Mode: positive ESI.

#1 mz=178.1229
105.0679	5
118.9239	3
130.0670	5	C9H8N+ (C2H8O lost)
132.0365	3
132.0769	2
141.0630	2
143.0892	4
144.0825	4	C10H10N+ (CH6O lost)
145.0897	7
147.0669	4
148.0777	33	C9H10NO+ (C2H6 lost)
149.0645	3
151.0434	3
160.1158	6
162.0919	65	C10H12NO+ (CH4 lost)
163.1001	49
164.0966	7
178.1235	100	C11H16NO+ precursor
Interpretation: C11H16NO+; most likely C11H15NO as [M+H]+. No structure assigned. Estimated probability 0.96. Elutes at 3.8 min.

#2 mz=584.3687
104.1078	91	C5H14NO+
105.1035	20
125.0026	9
135.0022	9
158.1142	6
158.9720	5
184.0386	15
184.0741	100	C5H15NO4P+
185.0785	9
204.1545	6
412.9904	5
450.7400	6
584.3721	43	C31H55NO7P+ precursor
Interpretation: Fragments are those of a lysophosphatidylcholine. Mass fits LPC 23:5, C31H54NO7P, as [M+H]+. Double-bond position and branching are not determined. Elutes at 5.7 min.

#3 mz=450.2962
95.0882	8
105.0731	14
107.0851	12	C8H11+
111.0829	8
117.0705	11	C9H9+
119.0836	17
120.0810	100	C8H10N+
121.0805	10
129.0725	9
131.0484	9	C9H7O+
131.0842	16
135.1156	8
141.0691	10	C11H9+
143.0856	18	C11H11+
145.1027	19	C11H13+
147.0931	8
149.0630	11
155.0954	8
159.1152	9
166.0874	46	C9H12NO2+
167.0921	9
173.1321	13	C13H17+
183.1187	8	C14H15+
186.1378	8
187.1515	9
189.1120	8
201.1611	8
207.1348	8
Interpretation: C29H39NO3, [M+H]+: FA 20:5 amide of phenylalanine or an isomer (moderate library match). Double-bond position and branching are not determined. (N-acyl amide). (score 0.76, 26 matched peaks). Elutes at 7.0 min.

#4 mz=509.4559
95.0897	19
97.0872	11
97.1030	13	C7H13+
107.0894	26
109.1027	17	C8H13+
111.0829	15
121.1019	19	C9H13+
123.1183	29	C9H15+
125.0986	8
135.1168	64	C10H15+
137.1350	14
139.1110	19	C9H15O+
141.1301	7
149.1341	34	C11H17+
150.1322	7
153.1286	17	C10H17O+
163.1490	19	C12H19+
167.1375	10
177.1299	8	C12H17O+
177.1603	20
181.1568	8
191.1813	8	C14H23+
219.2088	73
220.2084	11
237.2216	100	C16H29O+
239.2284	9
255.2301	8
473.4354	18	C32H57O2+ (2 H2O lost)
Interpretation: The ion is C32H61O4+. Class: Fatty Acyls. Estimated probability 1.00. Elutes at 7.0 min.

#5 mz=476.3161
105.0720	6
107.0883	5
117.0697	6	C9H9+
119.0886	7
120.0821	100	C8H10N+
121.0894	7
129.0704	8	C10H9+
131.0875	11	C10H11+
133.0985	4
141.0686	4
143.0814	5
145.0995	7
147.1212	4
157.1011	7	C12H13+
159.1193	11
166.0872	29	C9H12NO2+
169.1032	8	C13H13+
171.1156	7
173.1344	6	C13H17+
181.1062	5
183.1171	8	C14H15+
185.1310	6
187.1124	5
187.1437	4
195.1198	6
199.1484	6	C15H19+
223.1473	5	C17H19+
311.2292	4
Interpretation: C31H41NO3, [M+H]+: FA 22:6 amide of phenylalanine or an isomer (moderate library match). Belongs to N-acyl amide. Elutes at 7.2 min.

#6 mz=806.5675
124.9976	1
184.0738	100	C5H15NO4P+
185.0382	1
185.0759	6
200.9559	1
226.9517	1
301.1068	1
301.1393	6
302.1310	1
413.2633	46
414.2668	17
415.2719	3
806.5558	2
Interpretation: Lipid: PC 38:6 (C46H80NO8P, [M+H]+). Elutes at 8.2 min.

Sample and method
Source given for the study: animalia
Mass spectrometer: maXis
Preparation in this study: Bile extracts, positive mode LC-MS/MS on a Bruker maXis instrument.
Material: bile
Method: positive mode LC-MS/MS, maXis
Title: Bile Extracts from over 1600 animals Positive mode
